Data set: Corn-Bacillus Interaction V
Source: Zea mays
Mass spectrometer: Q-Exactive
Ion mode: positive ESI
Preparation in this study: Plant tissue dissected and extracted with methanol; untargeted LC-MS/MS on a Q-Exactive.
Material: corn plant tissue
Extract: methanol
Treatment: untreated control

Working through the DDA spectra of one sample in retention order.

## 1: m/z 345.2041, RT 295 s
81.0703 1 C6H9+
91.0543 1 C7H7+
235.1313 2 C12H20NaO3+
254.2523 1
261.1490 1 C16H21O3+ (loss of C3H9NaO)
345.2040 100 precursor
Result: Composition C19H30NaO4+; not identified further. (p = 0.95)

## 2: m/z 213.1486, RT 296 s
81.0700 12 C6H9+
83.0494 7 C5H7O+
85.0649 5 C5H9O+
93.0700 15 C7H9+
95.0856 15 C7H11+
107.0857 21 C8H11+
109.1014 5 C8H13+
111.0442 100 C6H7O2+
111.0804 5 C7H11O+
112.0475 9
121.1013 5 C9H13+ (loss of C3H8O3)
125.0598 23 C7H9O2+ (loss of C5H12O)
127.0752 4 C7H11O2+ (loss of C5H10O)
135.0805 15 C9H11O+ (loss of C3H10O2)
135.1169 31 C10H15+ (loss of C2H6O3)
136.1202 4
139.0755 5 C8H11O2+ (loss of C4H10O)
145.1013 22 C11H13+ (loss of CH8O3)
149.1325 7 C11H17+ (loss of CH2O2 + H2O)
153.1278 7 C10H17O+ (loss of C2H4O2)
163.1118 31 C11H15O+ (loss of CH6O2)
164.1152 6
181.1224 59 C11H17O2+ (loss of CH4O)
182.1257 9
195.1382 8 C12H19O2+ (loss of H2O)
Result: Likely formula C12H20O3 ([M+H]+, ion C12H21O3+). (p = 0.94)

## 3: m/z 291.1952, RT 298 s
79.0544 7 C6H7+
81.0700 16 C6H9+
91.0542 9 C7H7+
93.0699 13 C7H9+
95.0855 12 C7H11+
97.1011 6
105.0698 16 C8H9+
107.0854 12 C8H11+
109.0647 7 C7H9O+
109.1011 8 C8H13+
119.0855 13 C9H11+
121.0647 8 C8H9O+
121.1011 8 C9H13+
131.0855 14 C10H11+
133.1011 20 C10H13+
135.1167 6 C10H15+
145.1011 14 C11H13+
147.0804 6 C10H11O+
147.1168 15 C11H15+
149.0961 6 C10H13O+
151.1117 8
159.1168 9 C12H15+
163.1117 6 C11H15O+
173.1324 7 C13H17+
219.1380 6 C14H19O2+ (loss of C4H8O)
257.1896 16
275.2000 100
291.1948 72 precursor
Result: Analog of 8-[3-oxo-2-[(E)-pent-2-enyl]cyclopenten-1-yl]octanoic acid (CCC=CCC1=C(CCCCCCCC(=O)O)CCC1=O); mass difference -2.0157, -H2. Likely C18H26O3, observed as [M+H]+. Probably two fewer hydrogens (one more ring or double bond); the site is not known. The formula is firmer than the structure.

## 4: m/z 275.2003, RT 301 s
79.0544 21 C6H7+
81.0701 20 C6H9+
83.0494 6 C5H7O+
83.0857 6 C6H11+
91.0544 12 C7H7+
93.0700 31 C7H9+
95.0856 18 C7H11+
105.0700 18 C8H9+
107.0856 25 C8H11+
109.0649 7 C7H9O+
109.1013 9 C8H13+
119.0856 17 C9H11+
121.0650 7 C8H9O+
121.1012 20 C9H13+
123.0806 7 C8H11O+
131.0856 13 C10H11+
133.1012 20 C10H13+
135.1169 24 C10H15+
137.0598 10 C8H9O2+
145.1012 13 C11H13+
147.1170 18 C11H15+
149.0962 6 C10H13O+
149.1325 12 C11H17+
156.0361 12
159.1169 11 C12H15+
173.1326 6 C13H17+
257.1900 15 C18H25O+ (loss of H2O)
275.2002 100 precursor
Result: Composition C18H27O2+; not identified further. (p = 1.00)

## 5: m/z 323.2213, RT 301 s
79.0544 8 C6H7+
81.0700 20 C6H9+
85.0649 19 C5H9O+
93.0699 10 C7H9+
95.0491 34 C6H7O+
95.0855 7 C7H11+
97.1012 7 C7H13+
105.0699 7 C8H9+
107.0855 10 C8H11+
109.0648 29 C7H9O+
111.0441 11 C6H7O2+
113.0597 100 C6H9O2+
114.0630 8
119.0855 10 C9H11+
121.1011 6 C9H13+
123.0804 8 C8H11O+
125.0961 7 C8H13O+
131.0855 10 C10H11+
135.0804 28 C9H11O+
135.1167 6 C10H15+
145.1012 10 C11H13+
147.0804 6 C10H11O+
163.1118 11 C11H15O+
181.1223 7 C11H17O2+
217.1588 9 C15H21O+
273.1845 20 C18H25O2+ (loss of CH6O2)
291.1949 38 C18H27O3+ (loss of CH4O)
292.1983 9
Result: Composition C19H31O4+; not identified further. (p = 0.99)

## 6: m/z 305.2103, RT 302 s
79.0544 38 C6H7+
81.0700 66 C6H9+
91.0542 23 C7H7+
93.0699 32 C7H9+
95.0492 51 C6H7O+
95.0855 26 C7H11+
97.0648 23 C6H9O+
97.1012 28 C7H13+
105.0699 30 C8H9+
107.0855 100 C8H11+
109.0648 31 C7H9O+
117.0699 16 C9H9+
119.0856 42 C9H11+
121.1012 17 C9H13+
125.0961 40 C8H13O+
131.0855 26 C10H11+
133.1011 25 C10H13+
135.0804 35 C9H11O+
145.1011 36 C11H13+
147.0804 21 C10H11O+
147.1168 18 C11H15+
149.0961 25 C10H13O+
159.1168 19 C12H15+
163.1117 18 C11H15O+
203.1274 20
273.1845 46
275.2001 63 C18H27O2+ (loss of CH2O)
305.2103 53 precursor
Result: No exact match. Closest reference: FA 18:3;O2 ([M+H-H2O]+ 293.2111), shifted by +12.0000 (+C). That gives C19H29O3+. The link is tentative.

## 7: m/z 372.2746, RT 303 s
79.0545 21 C6H7+
81.0701 55 C6H9+
83.0857 23 C6H11+
93.0699 23 C7H9+
97.1013 68 C7H13+
105.0700 18 C8H9+
107.0856 41 C8H11+
109.1013 14 C8H13+
111.0441 28 C6H7O2+
119.0856 24 C9H11+
121.1012 22 C9H13+
123.0805 47 C8H11O+
125.0961 98 C8H13O+
135.0804 31 C9H11O+
137.0961 72 C9H13O+
145.1012 17 C11H13+
153.0911 27 C9H13O2+
153.1273 15 C10H17O+
163.1119 25 C11H15O+
181.1224 25 C11H17O2+
191.1067 20 C12H15O2+
193.1225 20 C12H17O2+
203.1277 65 C10H19O4+
227.1281 26 C12H19O4+
273.1847 48 C18H25O2+ (loss of C2H13NO3)
291.1950 100 C18H27O3+ (loss of C2H11NO2)
292.1983 26
305.2105 32 C19H29O3+ (loss of CH9NO2)
Result: Likely formula C20H34O5 ([M+NH4]+, ion C20H38NO5+). (p = 0.99)

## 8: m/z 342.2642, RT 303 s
79.0544 18 C6H7+
81.0701 13 C6H9+
83.0857 16 C6H11+
93.0700 15 C7H9+
95.0856 9 C7H11+
97.1012 61 C7H13+
105.0699 13 C8H9+
107.0856 89 C8H11+
108.0888 8
119.0855 10 C9H11+
125.0961 95 C8H13O+
126.0995 9
133.1012 14 C10H13+
135.0804 27 C9H11O+
145.1012 15 C11H13+
147.1169 13 C11H15+
149.0961 8 C10H13O+
153.0910 23 C9H13O2+
157.1224 10 C9H17O2+
159.1168 9 C12H15+
203.1278 100 C10H19O4+
204.1313 14
257.1898 16 C18H25O+ (loss of CH11NO3)
275.2002 53 C18H27O2+ (loss of CH9NO2)
276.2034 13
277.1793 11
289.2156 20 C19H29O2+ (loss of 2 H2O + NH3)
307.2260 10 C19H31O3+ (loss of H2O + NH3)
Result: Likely formula C19H32O4 ([M+NH4]+, ion C19H36NO4+). (p = 0.98)

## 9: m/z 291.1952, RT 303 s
79.0544 24 C6H7+
81.0701 53 C6H9+
91.0543 21 C7H7+
93.0700 31 C7H9+
95.0492 30 C6H7O+
95.0856 23 C7H11+
105.0699 34 C8H9+
107.0492 17 C7H7O+
107.0856 32 C8H11+
109.0648 29 C7H9O+
109.1013 19 C8H13+
117.0698 16 C9H9+
119.0856 41 C9H11+
121.0648 18 C8H9O+
121.1012 23 C9H13+
131.0856 29 C10H11+
133.1012 32 C10H13+
135.0805 43 C9H11O+
145.1012 29 C11H13+
147.0804 22 C10H11O+
147.1170 21 C11H15+
149.0961 22 C10H13O+
159.1170 17 C12H15+
161.0963 15 C11H13O+
257.1899 17
273.1846 45 C18H25O2+ (loss of H2O)
275.2003 94
291.1952 100 precursor
Result: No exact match. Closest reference: 8-[3-oxo-2-[(E)-pent-2-enyl]cyclopenten-1-yl]octanoic acid, CCC=CCC1=C(CCCCCCCC(=O)O)CCC1=O ([M+H]+ 293.2111), shifted by -2.0157 (-H2). Ion C18H27O3+, neutral C18H26O3. Most simply two fewer hydrogens (one more ring or double bond), position undetermined. The scaffold is a hypothesis. Possibly an in-source product of 5.

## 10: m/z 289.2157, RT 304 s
79.0544 24 C6H7+
81.0701 43 C6H9+
83.0857 18 C6H11+
91.0543 53 C7H7+
93.0700 28 C7H9+
95.0491 19 C6H7O+
95.0856 27 C7H11+
105.0700 83 C8H9+
107.0855 23 C8H11+
109.0648 14 C7H9O+
109.1012 14 C8H13+
117.0700 18 C9H9+
119.0856 82 C9H11+
121.1012 17 C9H13+
131.0855 37 C10H11+
133.1012 100 C10H13+
135.0807 14 C9H11O+
145.1012 57 C11H13+
147.1169 68 C11H15+
157.1013 17 C12H13+
159.1169 49 C12H15+
161.1326 26 C12H17+
171.1169 18 C13H15+
173.1327 29 C13H17+
197.1326 12
239.1796 17 C18H23+ (loss of CH6O2)
257.1899 37 C18H25O+ (loss of CH4O)
273.1849 15 C18H25O2+ (loss of CH4)
Result: C19H29O2+ fits the precursor and fragments; [M+H]+ of C19H28O2. Structure not assigned. Possibly an in-source product of 8.

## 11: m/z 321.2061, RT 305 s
79.0544 22 C6H7+
81.0701 31 C6H9+
83.0857 12 C6H11+
91.0543 13 C7H7+
93.0700 20 C7H9+
95.0491 13 C6H7O+
97.1012 43 C7H13+
105.0700 11 C8H9+
107.0491 15 C7H7O+
107.0856 32 C8H11+
109.0648 16 C7H9O+
109.1012 14 C8H13+
113.0597 25 C6H9O2+
119.0856 18 C9H11+
125.0961 53 C8H13O+
131.0856 10 C10H11+
135.0805 37 C9H11O+
147.0805 11 C10H11O+
153.0911 15 C9H13O2+
159.0805 43 C11H11O+
163.0755 11 C10H11O2+
203.1275 15 C10H19O4+
233.1536 17 C15H21O2+ (loss of C4H8O2)
271.1691 28 C18H23O2+ (loss of CH6O2)
273.1846 12 C18H25O2+ (loss of CH4O2)
289.1794 100 C18H25O3+ (loss of CH4O)
290.1829 25
291.1949 22 C18H27O3+ (loss of CH2O)
Result: Likely formula C19H28O4 ([M+H]+, ion C19H29O4+). (p = 0.94)

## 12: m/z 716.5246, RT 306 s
79.0545 5 C6H7+
81.0701 34 C6H9+
83.0857 13 C6H11+
85.1013 10 C6H13+
93.0699 8 C7H9+
95.0856 32 C7H11+
97.1013 8 C7H13+
107.0857 6 C8H11+
109.1013 17 C8H13+
121.1013 5 C9H13+
123.1170 9 C9H15+
137.1342 4
239.2408 4
306.2788 5 C20H36NO+
575.5037 100 C37H67O4+
576.5071 49
577.5109 8
Result: Lipid: PE 34:2 (C39H74NO8P, [M+H]+).

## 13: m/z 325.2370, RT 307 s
79.0544 17 C6H7+
81.0700 29 C6H9+
83.0856 26 C6H11+
91.0542 16 C7H7+
93.0699 28 C7H9+
95.0491 71 C6H7O+
95.0855 21 C7H11+
97.1012 24 C7H13+
105.0699 22 C8H9+
107.0855 43 C8H11+
109.1012 33 C8H13+
111.0440 20 C6H7O2+
119.0855 20 C9H11+
121.1011 26 C9H13+
125.0961 31 C8H13O+
133.1011 55 C10H13+
145.1012 29 C11H13+
147.1168 17 C11H15+
149.0961 43 C10H13O+
151.1117 26 C10H15O+
163.1117 50 C11H15O+
189.1121 20 C9H17O4+
223.1329 70 C13H19O3+
237.1484 19 C14H21O3+ (loss of C5H12O)
275.2001 100 C18H27O2+ (loss of CH6O2)
276.2035 24
293.2104 79 C18H29O3+ (loss of CH4O)
294.2138 19
Result: Likely formula C19H32O4 ([M+H]+, ion C19H33O4+). (p = 0.93)

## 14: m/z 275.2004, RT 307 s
79.0545 15 C6H7+
81.0701 18 C6H9+
83.0857 7 C6H11+
91.0542 19 C7H7+
93.0699 25 C7H9+
95.0856 15 C7H11+
105.0699 28 C8H9+
107.0855 19 C8H11+
109.1013 10 C8H13+
117.0699 8 C9H9+
119.0856 28 C9H11+
121.1012 18 C9H13+
131.0856 12 C10H11+
133.1012 32 C10H13+
135.1168 17 C10H15+
145.1012 15 C11H13+
147.1169 22 C11H15+
149.0962 11 C10H13O+
149.1326 7 C11H17+
159.1170 13 C12H15+
161.1324 7 C12H17+
163.1119 6 C11H15O+
185.1326 10 C14H17+ (loss of C4H10O2)
219.1745 39 C15H23O+ (loss of C3H4O)
220.1779 9
239.1794 8 C18H23+ (loss of 2 H2O)
257.1899 16 C18H25O+ (loss of H2O)
275.2002 100 precursor
Result: Composition C18H27O2+; not identified further. Likely class: Fatty Acyls. (p = 1.00)

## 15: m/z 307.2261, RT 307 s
79.0544 34 C6H7+
81.0700 47 C6H9+
83.0856 20 C6H11+
91.0542 31 C7H7+
93.0699 51 C7H9+
95.0855 41 C7H11+
105.0699 48 C8H9+
107.0855 64 C8H11+
109.1012 20 C8H13+
119.0855 57 C9H11+
121.1011 31 C9H13+
131.0855 24 C10H11+
133.1012 48 C10H13+
145.1012 34 C11H13+
147.1168 34 C11H15+
149.0962 26 C10H13O+
159.1169 40 C12H15+
161.1325 27 C12H17+
163.1118 20 C11H15O+
173.1326 21 C13H17+
185.1324 36
203.1434 25 C14H19O+
219.1744 50 C15H23O+ (loss of C4H8O2)
257.1900 26 C18H25O+ (loss of CH6O2)
275.2001 100 C18H27O2+ (loss of CH4O)
276.2029 28
289.2155 26 C19H29O2+ (loss of H2O)
307.2258 27 precursor
Result: Composition C19H31O3+; not identified further. (p = 1.00)

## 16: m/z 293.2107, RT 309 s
79.0544 50 C6H7+
81.0700 83 C6H9+
83.0492 16 C5H7O+
83.0856 19 C6H11+
91.0542 25 C7H7+
93.0699 40 C7H9+
95.0491 14 C6H7O+
95.0855 26 C7H11+
97.1012 19 C7H13+
105.0699 36 C8H9+
107.0491 21 C7H7O+
107.0855 61 C8H11+
109.0648 54 C7H9O+
109.1011 25 C8H13+
119.0855 38 C9H11+
121.1011 31 C9H13+
125.0961 25 C8H13O+
131.0855 19 C10H11+
133.1011 44 C10H13+
145.1012 21 C11H13+
147.1168 33 C11H15+
149.0961 74 C10H13O+
159.1168 16 C12H15+
163.1117 12 C11H15O+
257.1897 18 C18H25O+ (loss of 2 H2O)
275.2001 100 C18H27O2+ (loss of H2O)
276.2034 24
293.2105 24 precursor
Result: Composition C18H29O3+; not identified further. (p = 0.99)

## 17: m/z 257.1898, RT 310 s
81.0700 18 C6H9+
91.0542 11 C7H7+
95.0856 16 C7H11+
105.0700 9 C8H9+
117.0699 25 C9H9+
119.0855 12 C9H11+
121.1024 8
129.0700 21 C10H9+
131.0856 60 C10H11+
133.1013 16 C10H13+
140.1070 16
143.0858 21 C11H11+
145.1012 85 C11H13+
146.1048 13
155.0875 8
157.1013 37 C12H13+
159.1170 53 C12H15+ (loss of C6H10O)
160.1204 10
169.1013 16 C13H13+ (loss of C5H12O)
171.1169 30 C13H15+ (loss of C5H10O)
173.1324 28 C13H17+ (loss of C5H8O)
183.1170 29 C14H15+ (loss of C4H10O)
185.1326 17 C14H17+ (loss of C4H8O)
196.2061 8
197.1326 26 C15H17+ (loss of C3H8O)
239.1795 52 C18H23+ (loss of H2O)
240.1826 12
257.1899 100 precursor
Result: Composition C18H25O+; not identified further. (p = 1.00)

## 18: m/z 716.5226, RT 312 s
79.0545 6 C6H7+
81.0701 27 C6H9+
83.0857 10 C6H11+
85.1013 8 C6H13+
93.0700 6 C7H9+
95.0856 31 C7H11+
97.1013 7 C7H13+
107.0856 4 C8H11+
109.1013 15 C8H13+
121.1013 4 C9H13+
123.1169 9 C9H15+
239.2369 4 C16H31O+
306.2785 5 C20H36NO+
575.5036 100 C37H67O4+
576.5072 47
577.5102 6
Result: [M+H]+ of PE 34:2, C39H74NO8P (rule-based lipid annotation). Only the total of carbons and double bonds is known.

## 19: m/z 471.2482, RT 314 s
81.0701 13 C6H9+
83.0857 5 C6H11+
93.0700 4 C7H9+
95.0856 12 C7H11+
109.1012 6 C8H13+
134.9818 100 CH5NaO4P+
337.2734 33
338.2769 10
359.2559 10 C21H36NaO3+
471.2482 34 precursor
Result: Likely formula C22H41O7P ([M+Na]+, ion C22H41NaO7P+). Likely class: Glycerophospholipids. (p = 0.94).
Structure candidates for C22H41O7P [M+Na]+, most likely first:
- 0.43 CCCCCC=CCC=CCCCCCCCC(=O)OCC(O)COP(=O)(O)OC
- 0.06 CCCCCC=CCC=CCCCCCCCC(=O)OC(CO)COP(=O)(O)OC (in silico)
- 0.51 none of these

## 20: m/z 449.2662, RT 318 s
81.0701 18 C6H9+
83.0857 7 C6H11+
93.0700 7 C7H9+
95.0856 19 C7H11+
97.1013 4 C7H13+
107.0855 5 C8H11+
109.1013 10 C8H13+
112.9999 56 CH6O4P+
121.1012 6 C9H13+
123.1169 5 C9H15+
133.1012 5 C10H13+
169.0262 100 C4H10O5P+
170.0295 5
187.0367 5 C4H12O6P+
245.2262 5 C18H29+
263.2368 8 C18H31O+
337.2735 55 C21H37O3+
338.2770 17
Result: Likely formula C22H41O7P ([M+H]+, ion C22H42O7P+). Likely class: Glycerophospholipids. (p = 0.98).
Structure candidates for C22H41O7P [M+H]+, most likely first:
- 0.44 CCCCCC=CCC=CCCCCCCCC(=O)OCC(O)COP(=O)(O)OC
- 0.05 CCCCCC=CCC=CCCCCCCCC(=O)OC(CO)COP(=O)(O)OC (in silico)
- 0.51 none of these

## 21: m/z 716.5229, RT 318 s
79.0544 5 C6H7+
81.0701 29 C6H9+
83.0857 11 C6H11+
85.1013 9 C6H13+
93.0699 8 C7H9+
95.0856 31 C7H11+
97.1012 6 C7H13+
107.0856 5 C8H11+
109.1012 18 C8H13+
121.1012 5 C9H13+
123.1168 9 C9H15+
239.2370 5 C16H31O+
306.2782 5 C20H36NO+
575.5035 100 C37H67O4+
576.5070 47
577.5094 8
Result: [M+H]+ of PE 34:2, C39H74NO8P (rule-based lipid annotation). Sum composition; the individual chains are not resolved.

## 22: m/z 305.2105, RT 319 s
79.0544 8 C6H7+
81.0701 15 C6H9+
83.0857 6 C6H11+
91.0543 10 C7H7+
93.0700 8 C7H9+
95.0856 5 C7H11+
97.1013 8 C7H13+
105.0700 7 C8H9+
107.0856 9 C8H11+
117.0700 6 C9H9+
119.0856 15 C9H11+
121.1013 5 C9H13+
125.0961 9 C8H13O+
131.0856 10 C10H11+
133.1011 4 C10H13+
135.0804 8 C9H11O+
145.1013 12 C11H13+
147.0805 12 C10H11O+
149.0963 5 C10H13O+
157.1014 5 C12H13+
159.1171 4 C12H15+
161.0963 5 C11H13O+
163.1118 4 C11H15O+
203.1276 6
273.1847 23
274.1881 6
275.2002 4 C18H27O2+ (loss of CH2O)
305.2106 100 precursor
Result: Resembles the [M+H-H2O]+ spectrum of FA 18:3;O2 (m/z 293.2111); the precursor differs by +C. That gives C19H29O3+. The formula is firmer than the structure.
